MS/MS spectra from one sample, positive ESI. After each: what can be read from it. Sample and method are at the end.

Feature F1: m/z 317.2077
86.0966 47 C5H12N+
102.0551 2
132.1020 20 C6H14NO2+
158.1178 100 C8H16NO2+
186.1127 11 C9H16NO3+
Interpretation: Ion C15H29N2O5+, likely [M+H]+ of C15H28N2O5; structure open. Likely class: Carboxylic acids and derivatives. RT = 7.3 min

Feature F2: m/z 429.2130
72.0812 2
84.0445 3
86.0967 11 C5H12N+
104.1071 2
129.0659 4
146.0601 14 C9H8NO+
159.0919 17 C10H11N2+
188.0708 100 C11H10NO2+
197.1286 12 C10H17N2O2+
205.0974 35 C11H13N2O2+
Interpretation: Best ion formula, uncertain: C22H29N4O5+. RT = 7.5 min

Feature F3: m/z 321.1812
81.0703 2 C6H9+
86.0966 71 C5H12N+
120.0809 100 C8H10N+
128.1070 67 C7H14NO+
131.0500 3
132.1018 9 C6H14NO2+
156.1021 12 C8H14NO2+
162.0917 10 C10H12NO+
166.0865 81 C9H12NO2+
Interpretation: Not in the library, but it fragments like Phe-C6:0 (CCCCCC(=O)NC(Cc1ccccc1)C(=O)O) offset by +57.0215 = +C2H3NO. Formula C17H24N2O4, [M+H]+. The link is tentative. RT = 8.0 min

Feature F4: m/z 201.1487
81.0701 100 C6H9+
83.0857 35 C6H11+
95.0857 93 C7H11+
97.1014 21
105.0698 20 C8H9+
107.0856 31 C8H11+
121.1011 17 C9H13+
137.1326 89 C10H17+
147.1170 74 C11H15+
201.1486 80 C11H21O3+ (precursor)
Interpretation: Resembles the [M+H]+ spectrum of FA 12:2;O2 (m/z 229.1434); the precursor differs by -CO. Likely C11H20O3, observed as [M+H]+. The link is tentative. RT = 9.0 min

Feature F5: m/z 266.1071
69.0703 26 C5H9+
198.0446 100 C6H8N5OS+
210.0446 69 C7H8N5OS+
266.1072 50 C11H16N5OS+ (precursor)
Interpretation: Ion C11H16N5OS+, likely [M+H]+ of C11H15N5OS; structure open. Likely class: Imidazopyrimidines. RT = 9.3 min.
Chance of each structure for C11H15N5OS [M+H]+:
CSc1nc(NCC=C(C)C)c2[nH]c(=O)[nH]c2n1 (in silico), p=0.14
other, p=0.86

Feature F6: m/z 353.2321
67.0547 16 C5H7+
81.0703 23 C6H9+
93.0700 17 C7H9+
95.0857 18 C7H11+
99.0443 13 C5H7O2+
105.0702 14 C8H9+
107.0494 14 C7H7O+
317.2124 19 C20H29O3+
335.2207 18 C20H31O4+
353.2302 100 C20H33O5+ (precursor)
Interpretation: Level 3: related to the [M+H-H2O]+ ion of alprostadil, CCCCCC(O)C=CC1C(O)CC(=O)C1CCCCCCC(=O)O, with +O (+15.9949 Da). Ion formula C20H33O5+. The link is tentative. RT = 9.5 min

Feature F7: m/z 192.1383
72.0448 3
100.0758 7 C5H10NO+
119.0493 100 C8H7O+
128.0194 11
192.1384 96 C12H18NO+ (precursor)
Interpretation: Ion formula C12H18NO+; adduct and structure open. Likely class: Benzene and substituted derivatives. RT = 9.5 min

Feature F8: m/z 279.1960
81.0702 41 C6H9+
87.0443 100 C4H7O2+
93.0700 82 C7H9+
95.0857 32 C7H11+
97.0650 28 C6H9O+
107.0856 45 C8H11+
115.0391 54 C5H7O3+
149.1326 90 C11H17+
261.1853 73 C17H25O2+
279.1950 37 C17H27O3+ (precursor)
Interpretation: Ion formula C17H27O3+; adduct and structure open. RT = 9.6 min

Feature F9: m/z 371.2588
95.0856 12 C7H11+
145.1013 10 C11H13+
157.1017 11 C12H13+
159.1167 11 C12H15+
197.1327 12 C15H17+
227.1433 10 C16H19O+
317.2272 17 C24H29+
335.2373 54 C24H31O+
353.2482 100 C24H33O2+
371.2593 63 C24H35O3+ (precursor)
Interpretation: Ion formula C24H35O3+; adduct and structure open. Likely class: Steroids and steroid derivatives. RT = 9.6 min

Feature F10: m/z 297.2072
67.0547 49 C5H7+
81.0702 100 C6H9+
87.0443 70 C4H7O2+
95.0857 69 C7H11+
115.0391 56 C5H7O3+
133.0648 43 C9H9O+
137.1327 58 C10H17+
149.1327 30 C11H17+
243.1744 30 C17H23O+
261.1854 66 C17H25O2+
Interpretation: Best ion formula, uncertain: C17H29O4+. RT = 9.6 min

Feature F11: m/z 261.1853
81.0702 13 C6H9+
91.0545 21 C7H7+
131.0859 20 C10H11+
145.1012 24 C11H13+
169.1013 15
187.1120 14 C13H15O+
201.1642 22 C15H21+
225.1640 12 C17H21+
243.1743 30 C17H23O+
261.1855 100 C17H25O2+ (precursor)
Interpretation: The ion is best explained as C17H25O2+. Possibly an in-source product of F8. RT = 9.6 min

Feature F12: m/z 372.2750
91.0543 51 C7H7+
117.0700 100 C9H9+
119.0857 42 C9H11+
131.0857 65 C10H11+
133.1013 58 C10H13+
157.1016 44 C12H13+
161.0962 59 C11H13O+
173.1330 40 C13H17+
201.1271 53 C14H17O+
301.2166 57 C20H29O2+
Interpretation: Ion C20H38NO5+, likely [M+NH4]+ of C20H34O5; structure open. Likely class: Fatty Acyls. RT = 9.8 min.
Chance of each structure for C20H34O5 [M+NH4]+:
13,14-dihydro-15-keto-PGF2alpha (LMFA03010027), CCCCCC(=O)CCC1C(O)CC(O)C1CC=CCCCC(=O)O, p=0.35
other, p=0.65

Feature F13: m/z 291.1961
81.0702 37 C6H9+
93.0699 19 C7H9+
95.0856 21 C7H11+
109.0650 49 C7H9O+
131.0858 22 C10H11+
133.1013 19 C10H13+
135.0808 27 C9H11O+
149.0966 20 C10H13O+
273.1851 54 C18H25O2+
291.1959 100 C18H27O3+ (precursor)
Interpretation: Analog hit: FA 18:3;O2 | [M+H-H2O]+ | delta -2.0157 | -H2. That gives C18H27O3+. The formula is firmer than the structure. RT = 9.8 min

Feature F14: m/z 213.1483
71.0859 100 C5H11+
79.0545 37 C6H7+
81.0702 24 C6H9+
93.0701 33 C7H9+
97.0650 17 C6H9O+
99.0806 91 C6H11O+
107.0857 21 C8H11+
149.1327 54 C11H17+
167.1435 45 C11H19O+
195.1382 65 C12H19O2+
Interpretation: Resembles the [M+H]+ spectrum of FA 18:2;O (m/z 297.2424); the precursor differs by -C6H12. Likely C12H20O3, observed as [M+H]+. The scaffold is a hypothesis. RT = 10.2 min

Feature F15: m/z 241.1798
67.0547 31 C5H7+
79.0545 35 C6H7+
81.0702 62 C6H9+
93.0701 46 C7H9+
95.0856 49 C7H11+
98.9756 20
107.0856 37 C8H11+
121.1013 54 C9H13+
163.1483 100 C12H19+
181.1587 47 C12H21O+
Interpretation: Level 3: related to the [M+H-H2O]+ ion of 12-Hydroxy lauric acid, O=C(O)CCCCCCCCCCCO, with +C2H2O (+42.0106 Da). Ion formula C14H25O3+. Treat the relationship as a lead only. RT = 10.3 min

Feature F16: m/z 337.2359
67.0547 15 C5H7+
81.0702 20 C6H9+
91.0544 9 C7H7+
93.0701 19 C7H9+
95.0857 16 C7H11+
131.0859 8 C10H11+
159.1169 11 C12H15+
301.2154 20 C20H29O2+
319.2263 31 C20H31O3+
337.2359 100 C20H33O4+ (precursor)
Interpretation: Ion formula C20H33O4+; adduct and structure open. RT = 10.7 min

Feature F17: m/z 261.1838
81.0702 23 C6H9+
95.0857 44 C7H11+
109.1014 37 C8H13+
131.0858 30 C10H11+
145.1014 31 C11H13+
165.1642 23 C12H21+
183.1738 19
201.1639 37 C15H21+
243.1744 27 C17H23O+
261.1854 100 C17H25O2+ (precursor)
Interpretation: Best formula C17H24O2 as [M+H]+; not identified further. RT = 10.9 min

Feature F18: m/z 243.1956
67.0546 20 C5H7+
81.0701 32 C6H9+
83.0858 36 C6H11+
95.0856 100 C7H11+
97.1014 20 C7H13+
109.1013 88 C8H13+
133.1015 17 C10H13+
165.1640 46 C12H21+
183.1745 35 C12H23O+
189.1641 27 C14H21+
Interpretation: Ion formula C14H27O3+; adduct and structure open. RT = 10.9 min.
Chance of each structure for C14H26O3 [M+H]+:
[(Z)-12-hydroxydodec-9-enyl] acetate, CC(=O)OCCCCCCCCC=CCCO, p=0.15
other, p=0.85

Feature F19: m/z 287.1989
67.0547 18 C5H7+
81.0702 23 C6H9+
93.0700 18 C7H9+
95.0857 22 C7H11+
117.0700 31 C9H9+
131.0857 34 C10H11+
145.1014 36 C11H13+
159.1170 26 C12H15+
173.1326 17 C13H17+
287.2009 100 C19H27O2+ (precursor)
Interpretation: Ion formula C19H27O2+; adduct and structure open. RT = 11.0 min

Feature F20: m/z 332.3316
58.0656 17 C3H8N+
70.9723 1
91.0543 44 C7H7+
95.0855 1
99.0447 1
119.0854 1
231.9550 1
240.2688 20 C16H34N+
279.2312 1
332.3315 100 C23H42N+ (precursor)
Interpretation: Ion formula C23H42N+; adduct and structure open. Likely class: Benzene and substituted derivatives. RT = 11.0 min

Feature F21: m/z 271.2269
81.0701 47 C6H9+
83.0857 24 C6H11+
95.0856 100 C7H11+
97.1013 36 C7H13+
109.1013 49 C8H13+
111.1170 29 C8H15+
123.1169 30 C9H15+
137.1326 24 C10H17+
193.1953 37 C14H25+
211.2058 41 C14H27O+
Interpretation: Ion C16H31O3+, likely [M+H]+ of C16H30O3; structure open. Likely class: Fatty Acyls. RT = 11.0 min

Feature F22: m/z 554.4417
67.0547 4
81.0702 16 C6H9+
84.0811 7 C5H10N+
102.0917 33 C5H12NO+
115.0392 9 C5H7O3+
123.1170 30 C9H15+
283.2627 47 C18H35O2+
340.3214 100 C21H42NO2+
366.3414 4
554.4448 15 C32H60NO6+ (precursor)
Interpretation: Ion formula C32H60NO6+; adduct and structure open. Likely class: Fatty Acyls. RT = 11.7 min

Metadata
Organism: Bacteroides thetaiotaomicron
MS platform: Q Exactive
Preparation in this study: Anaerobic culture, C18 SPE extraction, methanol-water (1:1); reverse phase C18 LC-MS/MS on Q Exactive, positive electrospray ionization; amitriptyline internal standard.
Run details: time: 72 h; medium: PSB; method: C18 reverse phase, positive mode, Q Exactive; treatment: Beef extract; extract: C18 SPE, methanol-water (1:1); strain: VPI-5482
Project: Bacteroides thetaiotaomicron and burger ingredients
